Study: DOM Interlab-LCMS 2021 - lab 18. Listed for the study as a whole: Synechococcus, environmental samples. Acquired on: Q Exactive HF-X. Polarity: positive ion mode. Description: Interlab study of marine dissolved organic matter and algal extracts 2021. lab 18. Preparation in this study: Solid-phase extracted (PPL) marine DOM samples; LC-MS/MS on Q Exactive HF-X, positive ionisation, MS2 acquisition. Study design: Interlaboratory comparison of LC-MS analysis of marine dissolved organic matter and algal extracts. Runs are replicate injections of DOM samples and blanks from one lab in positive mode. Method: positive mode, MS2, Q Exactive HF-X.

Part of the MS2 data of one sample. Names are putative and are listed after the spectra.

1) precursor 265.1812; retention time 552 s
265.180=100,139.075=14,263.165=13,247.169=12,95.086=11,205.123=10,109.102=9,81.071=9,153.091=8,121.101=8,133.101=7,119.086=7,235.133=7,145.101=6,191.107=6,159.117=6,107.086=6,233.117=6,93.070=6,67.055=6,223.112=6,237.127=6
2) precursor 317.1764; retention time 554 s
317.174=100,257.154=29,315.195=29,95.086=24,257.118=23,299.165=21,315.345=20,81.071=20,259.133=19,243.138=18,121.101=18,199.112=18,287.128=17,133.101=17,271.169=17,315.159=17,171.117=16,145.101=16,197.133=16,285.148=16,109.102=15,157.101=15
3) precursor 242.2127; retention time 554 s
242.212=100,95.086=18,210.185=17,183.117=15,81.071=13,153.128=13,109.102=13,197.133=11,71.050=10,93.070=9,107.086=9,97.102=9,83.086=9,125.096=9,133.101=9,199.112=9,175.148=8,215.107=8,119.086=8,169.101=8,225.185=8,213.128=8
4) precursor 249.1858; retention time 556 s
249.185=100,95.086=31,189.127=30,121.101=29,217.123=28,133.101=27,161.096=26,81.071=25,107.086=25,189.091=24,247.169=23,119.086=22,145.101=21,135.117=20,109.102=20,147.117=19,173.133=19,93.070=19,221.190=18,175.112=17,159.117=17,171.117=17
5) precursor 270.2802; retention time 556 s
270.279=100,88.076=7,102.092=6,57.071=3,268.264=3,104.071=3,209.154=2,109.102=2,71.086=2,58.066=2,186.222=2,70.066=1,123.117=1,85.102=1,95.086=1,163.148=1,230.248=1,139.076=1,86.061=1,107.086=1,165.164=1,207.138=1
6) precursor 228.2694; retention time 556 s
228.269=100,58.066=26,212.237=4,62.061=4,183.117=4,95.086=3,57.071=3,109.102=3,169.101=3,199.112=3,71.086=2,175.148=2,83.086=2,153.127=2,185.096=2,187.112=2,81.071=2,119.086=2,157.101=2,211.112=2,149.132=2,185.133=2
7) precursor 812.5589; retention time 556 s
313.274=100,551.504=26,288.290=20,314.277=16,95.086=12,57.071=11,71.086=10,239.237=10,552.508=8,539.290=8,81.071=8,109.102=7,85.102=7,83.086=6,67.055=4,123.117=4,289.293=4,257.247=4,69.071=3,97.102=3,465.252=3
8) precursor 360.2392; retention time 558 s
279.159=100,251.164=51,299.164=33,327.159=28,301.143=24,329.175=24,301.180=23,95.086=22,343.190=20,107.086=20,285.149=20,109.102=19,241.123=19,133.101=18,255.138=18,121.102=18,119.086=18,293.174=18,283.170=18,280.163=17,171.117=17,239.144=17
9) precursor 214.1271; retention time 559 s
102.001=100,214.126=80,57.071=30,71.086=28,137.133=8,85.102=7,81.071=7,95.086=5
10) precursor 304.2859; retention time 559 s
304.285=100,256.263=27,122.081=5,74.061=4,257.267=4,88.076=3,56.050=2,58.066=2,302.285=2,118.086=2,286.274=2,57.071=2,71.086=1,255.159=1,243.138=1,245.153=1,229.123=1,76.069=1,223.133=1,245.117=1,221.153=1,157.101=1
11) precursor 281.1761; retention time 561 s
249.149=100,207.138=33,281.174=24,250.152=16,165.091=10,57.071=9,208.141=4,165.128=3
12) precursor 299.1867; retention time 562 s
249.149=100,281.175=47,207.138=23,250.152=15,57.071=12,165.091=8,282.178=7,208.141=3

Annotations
1 (265.1812): Ion formula C16H25O3+; adduct and structure open. Estimated probability 0.92.
Fragment ions: 265.180 C16H25O3+ (precursor); 247.169 C16H23O2+ (loss of H2O); 235.133 C14H19O3+ (loss of C2H6); 205.123 C13H17O2+ (loss of C3H8O); 191.107 C12H15O2+ (loss of C4H10O); 159.117 C12H15+ (loss of C4H10O3); 153.091 C9H13O2+ (loss of C7H12O); 145.101 C11H13+ (loss of C5H12O3); 139.075 C8H11O2+ (loss of C8H14O); 133.101 C10H13+ (loss of C6H12O3); 121.101 C9H13+ (loss of C7H12O3); 119.086 C9H11+ (loss of C7H14O3); 109.102 C8H13+ (loss of C8H12O3); 107.086 C8H11+ (loss of C8H14O3); 95.086 C7H11+ (loss of C9H14O3); 93.070 C7H9+ (loss of C9H16O3); 81.071 C6H9+ (loss of C10H16O3); 67.055 C5H7+ (loss of C11H18O3)
2 (317.1764): Ion formula C19H25O4+; adduct and structure open. Estimated probability 0.98.
Fragment ions: 317.174 C19H25O4+ (precursor); 299.165 C19H23O3+ (loss of H2O); 287.128 C17H19O4+ (loss of C2H6); 285.148 C18H21O3+ (loss of CH4O); 271.169 C18H23O2+ (loss of CH2O2); 259.133 C16H19O3+ (loss of C3H6O); 257.154 C17H21O2+ (loss of C2H4O2); 257.118 C16H17O3+ (loss of C3H8O); 243.138 C16H19O2+ (loss of C3H6O2); 199.112 C14H15O+ (loss of C5H10O3); 197.133 C15H17+ (loss of C4H8O4); 171.117 C13H15+ (loss of C6H10O4); 157.101 C12H13+ (loss of C7H12O4); 145.101 C11H13+ (loss of C8H12O4); 133.101 C10H13+ (loss of C9H12O4); 121.101 C9H13+ (loss of C10H12O4); 109.102 C8H13+; 95.086 C7H11+; 81.071 C6H9+
3 (242.2127): Ion formula C14H28NO2+; adduct and structure open.
Fragment ions: 242.212 C14H28NO2+ (precursor); 225.185 C14H25O2+ (loss of NH3); 210.185 C13H24NO+ (loss of CH4O); 175.148 C13H19+ (loss of CH9NO2); 153.128 C10H17O+ (loss of C4H11NO); 133.101 C10H13+ (loss of C4H15NO2); 125.096 C8H13O+ (loss of C6H15NO); 119.086 C9H11+ (loss of C5H17NO2); 109.102 C8H13+ (loss of C6H15NO2); 107.086 C8H11+ (loss of C6H17NO2); 97.102 C7H13+ (loss of C7H15NO2); 95.086 C7H11+ (loss of C7H17NO2); 93.070 C7H9+ (loss of C7H19NO2); 83.086 C6H11+ (loss of C8H17NO2); 81.071 C6H9+ (loss of C8H19NO2); 71.050 C4H7O+ (loss of C10H21NO)
4 (249.1858): Ion formula C16H25O2+; adduct and structure open.
Fragment ions: 249.185 C16H25O2+ (precursor); 221.190 C15H25O+ (loss of CO); 189.127 C13H17O+ (loss of C3H8O); 175.112 C12H15O+ (loss of C4H10O); 173.133 C13H17+ (loss of C3H8O2); 171.117 C13H15+ (loss of C3H10O2); 161.096 C11H13O+ (loss of C5H12O); 159.117 C12H15+ (loss of C4H10O2); 147.117 C11H15+ (loss of C5H10O2); 145.101 C11H13+ (loss of C5H12O2); 135.117 C10H15+ (loss of C6H10O2); 133.101 C10H13+ (loss of C6H12O2); 121.101 C9H13+ (loss of C7H12O2); 119.086 C9H11+ (loss of C7H14O2); 109.102 C8H13+ (loss of C8H12O2); 107.086 C8H11+ (loss of C8H14O2); 95.086 C7H11+ (loss of C9H14O2); 93.070 C7H9+ (loss of C9H16O2); 81.071 C6H9+ (loss of C10H16O2)
5 (270.2802): Ion formula C17H36NO+; adduct and structure open. Estimated probability 0.97.
Fragment ions: 270.279 C17H36NO+ (precursor); 230.248 C14H32NO+ (loss of C3H4); 186.222 C12H28N+ (loss of C5H8O); 123.117 C9H15+ (loss of C8H21NO); 109.102 C8H13+ (loss of C9H23NO); 107.086 C8H11+ (loss of C9H25NO); 102.092 C5H12NO+ (loss of C12H24); 95.086 C7H11+ (loss of C10H25NO); 88.076 C4H10NO+ (loss of C13H26); 86.061 C4H8NO+ (loss of C13H28); 85.102 C6H13+ (loss of C11H23NO); 71.086 C5H11+ (loss of C12H25NO); 70.066 C4H8N+; 58.066 C3H8N+; 57.071 C4H9+
6 (228.2694): Ion formula C15H34N+; adduct and structure open. Estimated probability 0.99.
Fragment ions: 228.269 C15H34N+ (precursor); 212.237 C14H30N+ (loss of CH4); 83.086 C6H11+ (loss of C9H23N); 71.086 C5H11+ (loss of C10H23N); 57.071 C4H9+ (loss of C11H25N)
7 (812.5589): Lipid: SQDG 16:0_16:0 (C41H78O12S, [M+NH4]+).
Fragment ions: 551.504 C35H67O4+; 539.290 C25H47O10S+; 313.274 C19H37O3+; 288.290 C17H38NO2+; 239.237 C16H31O+; 123.117 C9H15+; 109.102 C8H13+; 95.086 C7H11+; 85.102 C6H13+; 83.086 C6H11+; 81.071 C6H9+; 71.086 C5H11+; 67.055 C5H7+; 57.071 C4H9+
8 (360.2392): Ion C18H34NO6+, likely [M+NH4]+ of C18H30O6; structure open.
Fragment ions: 279.159 C16H23O4+ (loss of C2H11NO2); 251.164 C15H23O3+ (loss of C3H11NO3); 171.117 C13H15+ (loss of C5H19NO6); 133.101 C10H13+; 121.102 C9H13+; 119.086 C9H11+; 109.102 C8H13+; 107.086 C8H11+; 95.086 C7H11+
9 (214.1271): Octhilinone, CCCCCCCCn1sccc1=O; C11H19NOS, [M+H]+. No standard was run.
Fragment ions: 214.126 C11H20NOS+ (precursor); 137.133 C10H17+ (loss of CH3NOS); 102.001 C3H4NOS+ (loss of C8H16); 95.086 C7H11+ (loss of C4H9NOS); 85.102 C6H13+ from *CCCCCC; 81.071 C6H9+ (loss of C5H11NOS); 71.086 C5H11+ from *CCCCC; 57.071 C4H9+ from *CCCC
Structure candidates for C11H19NOS [M+H]+, most likely first: Octhilinone, CCCCCCCCn1sccc1=O, p=0.93; none of these, p=0.07
10 (304.2859): Ion formula C17H38NO3+; adduct and structure open. Class: Organonitrogen compounds. Estimated probability 0.98.
Fragment ions: 304.285 C17H38NO3+ (precursor); 286.274 C17H36NO2+ (loss of H2O); 256.263 C16H34NO+ (loss of CH4O2); 122.081 C4H12NO3+ (loss of C13H26); 118.086 C5H12NO2+ (loss of C12H26O); 88.076 C4H10NO+; 74.061 C3H8NO+; 71.086 C5H11+; 58.066 C3H8N+; 57.071 C4H9+; 56.050 C3H6N+
11 (281.1761): Ion formula C16H25O4+; adduct and structure open.
Fragment ions: 281.174 C16H25O4+ (precursor); 249.149 C15H21O3+ (loss of CH4O); 207.138 C13H19O2+ (loss of C3H6O2); 165.091 C10H13O2+ (loss of C6H12O2); 57.071 C4H9+
12 (299.1867): Ion C16H27O5+, likely [M+H]+ of C16H26O5; structure open.
Fragment ions: 281.175 C16H25O4+ (loss of H2O); 249.149 C15H21O3+ (loss of CH6O2); 207.138 C13H19O2+ (loss of C3H8O3); 165.091 C10H13O2+ (loss of C6H14O3); 57.071 C4H9+
